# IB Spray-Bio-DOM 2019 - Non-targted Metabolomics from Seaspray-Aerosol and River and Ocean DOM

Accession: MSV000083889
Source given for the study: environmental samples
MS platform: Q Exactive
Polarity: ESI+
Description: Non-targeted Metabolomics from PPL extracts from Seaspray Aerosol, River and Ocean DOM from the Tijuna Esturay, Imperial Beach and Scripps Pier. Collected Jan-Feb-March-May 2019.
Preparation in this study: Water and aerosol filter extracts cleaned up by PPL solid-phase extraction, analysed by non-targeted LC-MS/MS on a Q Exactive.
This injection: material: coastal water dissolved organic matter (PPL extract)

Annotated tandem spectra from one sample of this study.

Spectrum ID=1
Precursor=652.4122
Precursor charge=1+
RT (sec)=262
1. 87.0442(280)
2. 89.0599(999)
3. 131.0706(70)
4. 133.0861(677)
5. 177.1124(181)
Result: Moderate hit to HO-PEG14-OH, OCCOCCOCCOCCOCCOCCOCCOCCOCCOCCOCCOCCOCCOCCO; C28H58O15 as [M+NH4]+. The formula is firmer than the structure.
Peak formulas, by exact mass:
m/z 177.1124 C8H17O4+
m/z 131.0706 C6H11O3+
m/z 89.0599 C4H9O2+
m/z 87.0442 C4H7O2+

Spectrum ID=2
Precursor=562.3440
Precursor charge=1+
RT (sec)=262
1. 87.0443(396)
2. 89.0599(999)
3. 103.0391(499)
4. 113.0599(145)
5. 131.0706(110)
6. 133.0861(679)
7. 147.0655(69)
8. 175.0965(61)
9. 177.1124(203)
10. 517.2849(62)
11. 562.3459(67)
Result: Likely formula C24H48O13 ([M+NH4]+, ion C24H52NO13+). Likely class: Carboxylic acids and derivatives.
Peak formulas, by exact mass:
m/z 562.3459 precursor
m/z 517.2849 C22H45O13+ (C2H7N lost)
m/z 177.1124 C8H17O4+
m/z 175.0965 C8H15O4+
m/z 147.0655 C6H11O4+
m/z 131.0706 C6H11O3+
m/z 113.0599 C6H9O2+
m/z 103.0391 C4H7O3+
m/z 89.0599 C4H9O2+
m/z 87.0443 C4H7O2+
Ranked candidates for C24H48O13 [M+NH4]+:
CCOC(=O)COCCOCCOCCOCCOCCOCCOCCOCCOCCOCCO (in silico): 0.19
COC(=O)CCOCCOCCOCCOCCOCCOCCOCCOCCOCCOCCO: 0.03
not listed: 0.78

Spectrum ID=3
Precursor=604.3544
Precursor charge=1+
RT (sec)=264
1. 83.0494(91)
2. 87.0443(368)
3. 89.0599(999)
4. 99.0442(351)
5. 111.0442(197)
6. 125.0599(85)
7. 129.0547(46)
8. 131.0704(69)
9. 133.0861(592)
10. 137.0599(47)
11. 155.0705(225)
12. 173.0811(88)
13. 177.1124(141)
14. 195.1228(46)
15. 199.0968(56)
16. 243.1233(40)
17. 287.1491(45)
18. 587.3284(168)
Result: Likely formula C26H50O14 ([M+NH4]+, ion C26H54NO14+).
Peak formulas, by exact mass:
m/z 587.3284 C26H51O14+ (NH3 lost)
m/z 287.1491 C14H23O6+
m/z 243.1233 C12H19O5+
m/z 199.0968 C10H15O4+
m/z 195.1228 C8H19O5+
m/z 177.1124 C8H17O4+
m/z 173.0811 C8H13O4+
m/z 155.0705 C8H11O3+
m/z 137.0599 C8H9O2+
m/z 131.0704 C6H11O3+
m/z 129.0547 C6H9O3+
m/z 125.0599 C7H9O2+
m/z 111.0442 C6H7O2+
m/z 99.0442 C5H7O2+
m/z 89.0599 C4H9O2+
m/z 87.0443 C4H7O2+
m/z 83.0494 C5H7O+

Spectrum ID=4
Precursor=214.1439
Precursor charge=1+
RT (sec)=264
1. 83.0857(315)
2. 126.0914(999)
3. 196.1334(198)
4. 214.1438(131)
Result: Ion formula C11H20NO3+; adduct and structure open.
Peak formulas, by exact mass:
m/z 214.1438 precursor
m/z 196.1334 C11H18NO2+ (H2O lost)
m/z 126.0914 C7H12NO+ (C4H8O2 lost)
m/z 83.0857 C6H11+

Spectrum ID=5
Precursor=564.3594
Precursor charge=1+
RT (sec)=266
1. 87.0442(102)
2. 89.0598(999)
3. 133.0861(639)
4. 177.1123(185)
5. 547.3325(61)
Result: [M+NH4]+ of dodecaethylene glycol (C24H50O13); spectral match. OCCOCCOCCOCCOCCOCCOCCOCCOCCOCCOCCOCCO. (Organic oxygen compounds > Organooxygen compounds).
Peak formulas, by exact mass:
m/z 547.3325 C24H51O13+ (NH3 lost)
m/z 177.1123 C8H17O4+
m/z 89.0598 C4H9O2+
m/z 87.0442 C4H7O2+

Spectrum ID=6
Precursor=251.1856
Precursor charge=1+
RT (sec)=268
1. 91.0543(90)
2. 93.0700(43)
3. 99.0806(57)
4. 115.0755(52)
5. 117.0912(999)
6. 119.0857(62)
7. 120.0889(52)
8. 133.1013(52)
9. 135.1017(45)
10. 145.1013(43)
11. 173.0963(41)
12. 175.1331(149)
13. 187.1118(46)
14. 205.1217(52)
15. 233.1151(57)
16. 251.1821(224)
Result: Likely formula C12H26O5 ([M+H]+, ion C12H27O5+). Likely class: Organooxygen compounds.
Peak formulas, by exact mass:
m/z 175.1331 C9H19O3+ (C3H8O2 lost)
m/z 135.1017 C6H15O3+
m/z 119.0857 C9H11+
m/z 117.0912 C6H13O2+
m/z 115.0755 C6H11O2+
m/z 99.0806 C6H11O+
m/z 93.0700 C7H9+
m/z 91.0543 C7H7+

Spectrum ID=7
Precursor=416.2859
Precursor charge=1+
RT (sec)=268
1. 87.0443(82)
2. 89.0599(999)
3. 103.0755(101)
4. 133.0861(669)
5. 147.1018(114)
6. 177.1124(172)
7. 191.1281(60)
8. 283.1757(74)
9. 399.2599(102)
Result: Likely formula C18H38O9 ([M+NH4]+, ion C18H42NO9+). Likely class: Organooxygen compounds.
Peak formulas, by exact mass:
m/z 399.2599 C18H39O9+ (NH3 lost)
m/z 283.1757 C12H27O7+
m/z 191.1281 C9H19O4+
m/z 177.1124 C8H17O4+
m/z 147.1018 C7H15O3+
m/z 103.0755 C5H11O2+
m/z 89.0599 C4H9O2+
m/z 87.0443 C4H7O2+
Ranked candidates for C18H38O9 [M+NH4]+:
CC(O)COC(C)COCCOCCOCCOCCOCCOCCO (in silico): 0.13
COCCOCCOCCOCCOCCOCCOCCOCCCO: 0.05
COCCOCCOCCOCCOCCOCCOCCOCCOC: 0.05
CC(CO)OCC(C)OCCOCCOCCOCCOCCOCCO (in silico): 0.03
not listed: 0.74

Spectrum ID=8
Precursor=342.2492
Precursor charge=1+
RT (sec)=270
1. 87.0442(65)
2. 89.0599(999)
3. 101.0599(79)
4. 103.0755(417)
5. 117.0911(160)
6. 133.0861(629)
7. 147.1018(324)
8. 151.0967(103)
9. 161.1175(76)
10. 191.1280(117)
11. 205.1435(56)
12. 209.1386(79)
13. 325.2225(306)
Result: Likely formula C15H32O7 ([M+NH4]+, ion C15H36NO7+). Likely class: Organooxygen compounds.
Peak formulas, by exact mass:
m/z 325.2225 C15H33O7+ (NH3 lost)
m/z 209.1386 C9H21O5+
m/z 161.1175 C8H17O3+
m/z 151.0967 C6H15O4+
m/z 147.1018 C7H15O3+
m/z 117.0911 C6H13O2+
m/z 103.0755 C5H11O2+
m/z 101.0599 C5H9O2+
m/z 89.0599 C4H9O2+
m/z 87.0442 C4H7O2+

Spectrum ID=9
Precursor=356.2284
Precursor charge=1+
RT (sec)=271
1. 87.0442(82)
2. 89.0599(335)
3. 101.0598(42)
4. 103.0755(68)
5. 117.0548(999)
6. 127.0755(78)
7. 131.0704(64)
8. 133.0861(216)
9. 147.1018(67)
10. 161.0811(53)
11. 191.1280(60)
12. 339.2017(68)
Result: Likely formula C15H30O8 ([M+NH4]+, ion C15H34NO8+).
Peak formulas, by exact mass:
m/z 339.2017 C15H31O8+ (NH3 lost)
m/z 191.1280 C9H19O4+
m/z 161.0811 C7H13O4+
m/z 147.1018 C7H15O3+
m/z 131.0704 C6H11O3+
m/z 127.0755 C7H11O2+
m/z 117.0548 C5H9O3+
m/z 103.0755 C5H11O2+
m/z 101.0598 C5H9O2+
m/z 89.0599 C4H9O2+
m/z 87.0442 C4H7O2+
Ranked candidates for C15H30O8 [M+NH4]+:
CCOCCOCCOCCOCCOCCOCC(=O)OC: 0.18
COCCOCCOCCOCCOCCOCCC(=O)OC: 0.09
CCOC(=O)COCCOCCOCCOCCOCCOC: 0.03
not listed: 0.70

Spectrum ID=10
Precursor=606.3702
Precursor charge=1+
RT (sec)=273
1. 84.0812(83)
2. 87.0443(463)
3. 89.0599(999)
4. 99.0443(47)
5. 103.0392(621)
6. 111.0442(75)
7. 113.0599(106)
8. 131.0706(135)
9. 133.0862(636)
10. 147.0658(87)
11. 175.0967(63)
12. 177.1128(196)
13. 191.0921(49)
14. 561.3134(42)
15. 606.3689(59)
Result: Likely formula C26H52O14 ([M+NH4]+, ion C26H56NO14+).
Peak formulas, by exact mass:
m/z 606.3689 precursor
m/z 561.3134 C24H49O14+ (C2H7N lost)
m/z 191.0921 C8H15O5+
m/z 177.1128 C8H17O4+
m/z 175.0967 C8H15O4+
m/z 147.0658 C6H11O4+
m/z 131.0706 C6H11O3+
m/z 113.0599 C6H9O2+
m/z 111.0442 C6H7O2+
m/z 103.0392 C4H7O3+
m/z 99.0443 C5H7O2+
m/z 89.0599 C4H9O2+
m/z 87.0443 C4H7O2+
Ranked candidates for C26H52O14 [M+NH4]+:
CCOC(=O)COCCOCCOCCOCCOCCOCCOCCOCCOCCOCCOCCO (in silico): 0.11
COC(=O)CCOCCOCCOCCOCCOCCOCCOCCOCCOCCOCCOCCO: 0.06
not listed: 0.83

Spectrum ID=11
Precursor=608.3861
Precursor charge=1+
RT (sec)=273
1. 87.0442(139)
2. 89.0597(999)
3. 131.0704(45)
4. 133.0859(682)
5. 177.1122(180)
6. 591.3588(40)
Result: Level 3: C26H54O14 | [M+NH4]+ | HO-PEG13-OH or isomer | OCCOCCOCCOCCOCCOCCOCCOCCOCCOCCOCCOCCOCCO.
Peak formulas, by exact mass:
m/z 177.1122 C8H17O4+
m/z 89.0597 C4H9O2+
m/z 87.0442 C4H7O2+

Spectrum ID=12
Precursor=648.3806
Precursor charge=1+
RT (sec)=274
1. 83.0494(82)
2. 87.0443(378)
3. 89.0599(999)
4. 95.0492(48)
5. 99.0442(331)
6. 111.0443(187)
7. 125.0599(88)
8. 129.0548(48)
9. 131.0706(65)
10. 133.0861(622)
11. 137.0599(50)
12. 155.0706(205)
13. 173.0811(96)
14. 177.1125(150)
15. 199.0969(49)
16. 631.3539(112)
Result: Likely formula C28H54O15 ([M+NH4]+, ion C28H58NO15+).
Peak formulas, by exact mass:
m/z 631.3539 C28H55O15+ (NH3 lost)
m/z 199.0969 C10H15O4+
m/z 177.1125 C8H17O4+
m/z 173.0811 C8H13O4+
m/z 155.0706 C8H11O3+
m/z 137.0599 C8H9O2+
m/z 131.0706 C6H11O3+
m/z 129.0548 C6H9O3+
m/z 125.0599 C7H9O2+
m/z 111.0443 C6H7O2+
m/z 99.0442 C5H7O2+
m/z 95.0492 C6H7O+
m/z 89.0599 C4H9O2+
m/z 87.0443 C4H7O2+
m/z 83.0494 C5H7O+
Ranked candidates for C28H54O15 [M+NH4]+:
OCCOCCOCCOCCOCCOCCOC1COC2C(OCCOCCOCCOCCOCCO)COC12 (in silico): 0.14
not listed: 0.86

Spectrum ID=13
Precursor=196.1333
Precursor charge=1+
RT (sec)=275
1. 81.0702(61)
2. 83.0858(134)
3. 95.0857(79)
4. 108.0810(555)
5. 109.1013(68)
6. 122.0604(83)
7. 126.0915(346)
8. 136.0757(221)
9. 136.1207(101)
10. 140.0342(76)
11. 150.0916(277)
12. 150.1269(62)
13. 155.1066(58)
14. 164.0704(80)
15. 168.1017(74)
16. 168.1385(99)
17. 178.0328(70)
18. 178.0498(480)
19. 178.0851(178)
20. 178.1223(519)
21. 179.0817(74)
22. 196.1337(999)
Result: Ion formula C11H18NO2+; adduct and structure open.
Peak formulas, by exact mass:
m/z 196.1337 precursor
m/z 178.1223 C11H16NO+ (H2O lost)
m/z 168.1385 C10H18NO+ (CO lost)
m/z 168.1017 C9H14NO2+ (C2H4 lost)
m/z 155.1066 C9H15O2+ (C2H3N lost)
m/z 150.0916 C9H12NO+ (C2H6O lost)
m/z 136.0757 C8H10NO+ (C3H8O lost)
m/z 126.0915 C7H12NO+ (C4H6O lost)
m/z 122.0604 C7H8NO+ (C4H10O lost)
m/z 109.1013 C8H13+ (C3H5NO2 lost)
m/z 108.0810 C7H10N+ (C4H8O2 lost)
m/z 95.0857 C7H11+
m/z 83.0858 C6H11+
m/z 81.0702 C6H9+

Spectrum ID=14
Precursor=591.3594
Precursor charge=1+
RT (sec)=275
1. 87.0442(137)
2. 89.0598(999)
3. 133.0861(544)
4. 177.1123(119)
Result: HO-PEG13-OH, C26H54O14, [M+H]+, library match (level 2). SMILES OCCOCCOCCOCCOCCOCCOCCOCCOCCOCCOCCOCCOCCO.
Peak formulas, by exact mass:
m/z 177.1123 C8H17O4+
m/z 89.0598 C4H9O2+
m/z 87.0442 C4H7O2+

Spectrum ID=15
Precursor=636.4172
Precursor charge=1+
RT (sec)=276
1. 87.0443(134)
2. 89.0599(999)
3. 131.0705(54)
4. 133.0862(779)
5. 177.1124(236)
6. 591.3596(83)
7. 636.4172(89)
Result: Likely formula C28H58O14 ([M+NH4]+, ion C28H62NO14+). Likely class: Organooxygen compounds.
Peak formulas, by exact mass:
m/z 636.4172 precursor
m/z 591.3596 C26H55O14+ (C2H7N lost)
m/z 177.1124 C8H17O4+
m/z 131.0705 C6H11O3+
m/z 89.0599 C4H9O2+
m/z 87.0443 C4H7O2+
Ranked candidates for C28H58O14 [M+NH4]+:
CCOCCOCCOCCOCCOCCOCCOCCOCCOCCOCCOCCOCCOCCO: 0.19
OCCOCCOCCOCCOCCOCCOCCCCOCCOCCOCCOCCOCCOCCO (in silico): 0.13
not listed: 0.68

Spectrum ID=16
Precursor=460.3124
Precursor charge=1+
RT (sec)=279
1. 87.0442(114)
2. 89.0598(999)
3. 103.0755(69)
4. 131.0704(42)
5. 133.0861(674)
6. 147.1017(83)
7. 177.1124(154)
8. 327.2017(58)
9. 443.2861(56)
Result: Likely formula C20H42O10 ([M+NH4]+, ion C20H46NO10+). Likely class: Organooxygen compounds.
Peak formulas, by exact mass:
m/z 443.2861 C20H43O10+ (NH3 lost)
m/z 327.2017 C14H31O8+
m/z 177.1124 C8H17O4+
m/z 147.1017 C7H15O3+
m/z 131.0704 C6H11O3+
m/z 103.0755 C5H11O2+
m/z 89.0598 C4H9O2+
m/z 87.0442 C4H7O2+

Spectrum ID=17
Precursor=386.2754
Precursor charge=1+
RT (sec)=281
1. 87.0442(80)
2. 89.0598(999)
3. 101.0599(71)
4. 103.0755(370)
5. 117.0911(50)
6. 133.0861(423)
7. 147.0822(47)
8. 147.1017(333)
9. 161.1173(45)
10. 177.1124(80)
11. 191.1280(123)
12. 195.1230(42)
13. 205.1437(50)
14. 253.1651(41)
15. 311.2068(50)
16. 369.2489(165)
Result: Likely formula C17H36O8 ([M+NH4]+, ion C17H40NO8+). Likely class: Organooxygen compounds.
Peak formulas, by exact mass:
m/z 369.2489 C17H37O8+ (NH3 lost)
m/z 311.2068 C14H31O7+ (C3H9NO lost)
m/z 253.1651 C11H25O6+
m/z 205.1437 C10H21O4+
m/z 195.1230 C8H19O5+
m/z 191.1280 C9H19O4+
m/z 177.1124 C8H17O4+
m/z 161.1173 C8H17O3+
m/z 147.1017 C7H15O3+
m/z 117.0911 C6H13O2+
m/z 103.0755 C5H11O2+
m/z 101.0599 C5H9O2+
m/z 89.0598 C4H9O2+
m/z 87.0442 C4H7O2+

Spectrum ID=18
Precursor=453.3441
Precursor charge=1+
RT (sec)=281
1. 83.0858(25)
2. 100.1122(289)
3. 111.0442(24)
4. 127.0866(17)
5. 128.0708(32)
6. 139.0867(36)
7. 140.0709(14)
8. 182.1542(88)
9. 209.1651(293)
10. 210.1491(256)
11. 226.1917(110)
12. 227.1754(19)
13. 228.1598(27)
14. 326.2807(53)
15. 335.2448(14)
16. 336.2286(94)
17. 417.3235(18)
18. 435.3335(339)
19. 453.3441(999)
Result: Ion formula C24H45N4O4+; adduct and structure open. Likely class: Lactams.
Peak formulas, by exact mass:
m/z 453.3441 precursor
m/z 435.3335 C24H43N4O3+ (H2O lost)
m/z 417.3235 C24H41N4O2+ (2 H2O lost)
m/z 336.2286 C18H30N3O3+
m/z 335.2448 C18H31N4O2+
m/z 326.2807 C18H36N3O2+
m/z 228.1598 C12H22NO3+
m/z 227.1754 C12H23N2O2+
m/z 226.1917 C12H24N3O+
m/z 210.1491 C12H20NO2+
m/z 209.1651 C12H21N2O+
m/z 182.1542 C11H20NO+
m/z 140.0709 C7H10NO2+
m/z 139.0867 C7H11N2O+
m/z 128.0708 C6H10NO2+
m/z 127.0866 C6H11N2O+
m/z 111.0442 C6H7O2+
m/z 100.1122 C6H14N+
m/z 83.0858 C6H11+

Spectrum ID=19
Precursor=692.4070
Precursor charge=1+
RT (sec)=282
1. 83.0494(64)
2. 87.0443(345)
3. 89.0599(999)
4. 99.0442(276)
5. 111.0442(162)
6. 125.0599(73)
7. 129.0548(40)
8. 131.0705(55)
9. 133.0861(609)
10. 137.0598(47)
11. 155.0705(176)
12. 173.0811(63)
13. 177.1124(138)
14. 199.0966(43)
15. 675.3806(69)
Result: Likely formula C30H58O16 ([M+NH4]+, ion C30H62NO16+).
Peak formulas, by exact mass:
m/z 675.3806 C30H59O16+ (NH3 lost)
m/z 199.0966 C10H15O4+
m/z 177.1124 C8H17O4+
m/z 173.0811 C8H13O4+
m/z 155.0705 C8H11O3+
m/z 137.0598 C8H9O2+
m/z 131.0705 C6H11O3+
m/z 129.0548 C6H9O3+
m/z 125.0599 C7H9O2+
m/z 111.0442 C6H7O2+
m/z 99.0442 C5H7O2+
m/z 89.0599 C4H9O2+
m/z 87.0443 C4H7O2+
m/z 83.0494 C5H7O+

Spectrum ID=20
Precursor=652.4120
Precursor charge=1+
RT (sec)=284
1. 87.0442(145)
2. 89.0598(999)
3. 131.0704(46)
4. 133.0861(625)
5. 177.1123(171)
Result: Level 3: C28H58O15 | [M+NH4]+ | HO-PEG14-OH or isomer | OCCOCCOCCOCCOCCOCCOCCOCCOCCOCCOCCOCCOCCOCCO.
Peak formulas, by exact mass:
m/z 177.1123 C8H17O4+
m/z 131.0704 C6H11O3+
m/z 89.0598 C4H9O2+
m/z 87.0442 C4H7O2+

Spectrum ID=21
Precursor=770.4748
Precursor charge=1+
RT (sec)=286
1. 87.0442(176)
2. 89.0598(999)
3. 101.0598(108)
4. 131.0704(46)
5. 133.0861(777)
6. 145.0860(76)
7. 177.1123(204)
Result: Likely formula C33H68O18 ([M+NH4]+, ion C33H72NO18+).
Peak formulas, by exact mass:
m/z 177.1123 C8H17O4+
m/z 145.0860 C7H13O3+
m/z 131.0704 C6H11O3+
m/z 101.0598 C5H9O2+
m/z 89.0598 C4H9O2+
m/z 87.0442 C4H7O2+
Ranked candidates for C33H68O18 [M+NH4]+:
OCCOCCOCCOCCOCCOCC(COCCOCCOCCOCCOCCO)OCCOCCOCCOCCOCCO: 0.13
not listed: 0.87

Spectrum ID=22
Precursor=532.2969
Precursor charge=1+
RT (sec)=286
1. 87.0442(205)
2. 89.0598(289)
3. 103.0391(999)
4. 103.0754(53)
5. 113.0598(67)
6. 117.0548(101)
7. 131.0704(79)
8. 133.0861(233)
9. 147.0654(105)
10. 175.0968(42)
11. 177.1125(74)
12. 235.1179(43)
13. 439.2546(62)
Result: Likely formula C22H42O13 ([M+NH4]+, ion C22H46NO13+). Likely class: Carboxylic acids and derivatives.
Peak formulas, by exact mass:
m/z 439.2546 C20H39O10+ (C2H7NO3 lost)
m/z 235.1179 C10H19O6+
m/z 177.1125 C8H17O4+
m/z 175.0968 C8H15O4+
m/z 147.0654 C6H11O4+
m/z 131.0704 C6H11O3+
m/z 117.0548 C5H9O3+
m/z 113.0598 C6H9O2+
m/z 103.0754 C5H11O2+
m/z 103.0391 C4H7O3+
m/z 89.0598 C4H9O2+
m/z 87.0442 C4H7O2+
Ranked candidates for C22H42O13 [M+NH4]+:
COC(=O)CCOCCOCCOCCOCCOCCOCCOCCOCCOCC(=O)O: 0.15
O=CCOCCOCCOCCOCCOCCOCCOCCOCCOCCOCC(=O)O: 0.15
COC(=O)COCCOCCOCCOCCOCCOCCOCCOCCOCC(=O)OC: 0.06
CC(=O)OCCOCCOCCOCCOCCOCCOCCOCCOCCOCC(=O)O: 0.06
not listed: 0.58

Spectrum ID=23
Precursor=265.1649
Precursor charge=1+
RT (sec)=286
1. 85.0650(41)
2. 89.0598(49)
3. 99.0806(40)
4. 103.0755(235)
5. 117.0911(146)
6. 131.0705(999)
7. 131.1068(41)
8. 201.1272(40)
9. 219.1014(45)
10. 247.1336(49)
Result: Likely formula C12H24O6 ([M+H]+, ion C12H25O6+).
Peak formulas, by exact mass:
m/z 131.1068 C7H15O2+
m/z 131.0705 C6H11O3+
m/z 117.0911 C6H13O2+
m/z 103.0755 C5H11O2+
m/z 99.0806 C6H11O+
m/z 89.0598 C4H9O2+
m/z 85.0650 C5H9O+
Ranked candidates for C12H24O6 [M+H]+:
2-[2-(2-hydroxypropoxy)propoxy]propyl 2-hydroxypropanoate, CC(O)COC(C)COC(C)COC(=O)C(C)O: 0.10
CC(O)COC(C)COC(C)COC(C)C(=O)O (in silico): 0.05
not listed: 0.85

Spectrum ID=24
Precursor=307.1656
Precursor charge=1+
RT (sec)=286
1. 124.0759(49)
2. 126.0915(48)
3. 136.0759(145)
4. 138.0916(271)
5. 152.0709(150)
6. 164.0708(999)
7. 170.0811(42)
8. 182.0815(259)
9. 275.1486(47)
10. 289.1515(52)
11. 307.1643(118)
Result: Ion formula C16H23N2O4+; adduct and structure open.
Peak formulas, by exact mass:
m/z 307.1643 precursor
m/z 182.0815 C9H12NO3+
m/z 170.0811 C8H12NO3+
m/z 164.0708 C9H10NO2+
m/z 152.0709 C8H10NO2+
m/z 138.0916 C8H12NO+
m/z 136.0759 C8H10NO+
m/z 126.0915 C7H12NO+
m/z 124.0759 C7H10NO+

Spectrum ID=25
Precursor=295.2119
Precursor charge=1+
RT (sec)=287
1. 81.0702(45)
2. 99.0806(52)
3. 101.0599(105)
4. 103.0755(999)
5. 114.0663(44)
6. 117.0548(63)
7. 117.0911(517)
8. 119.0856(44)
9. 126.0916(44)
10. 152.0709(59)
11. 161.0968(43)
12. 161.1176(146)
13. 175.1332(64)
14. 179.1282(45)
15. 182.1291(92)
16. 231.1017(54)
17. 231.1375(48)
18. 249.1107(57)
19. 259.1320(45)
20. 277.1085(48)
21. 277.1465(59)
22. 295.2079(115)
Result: Likely formula C14H30O6 ([M+H]+, ion C14H31O6+).
Peak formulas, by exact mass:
m/z 179.1282 C8H19O4+
m/z 175.1332 C9H19O3+
m/z 161.1176 C8H17O3+
m/z 161.0968 C11H13O+
m/z 119.0856 C9H11+
m/z 117.0911 C6H13O2+
m/z 117.0548 C5H9O3+
m/z 103.0755 C5H11O2+
m/z 101.0599 C5H9O2+
m/z 99.0806 C6H11O+
m/z 81.0702 C6H9+
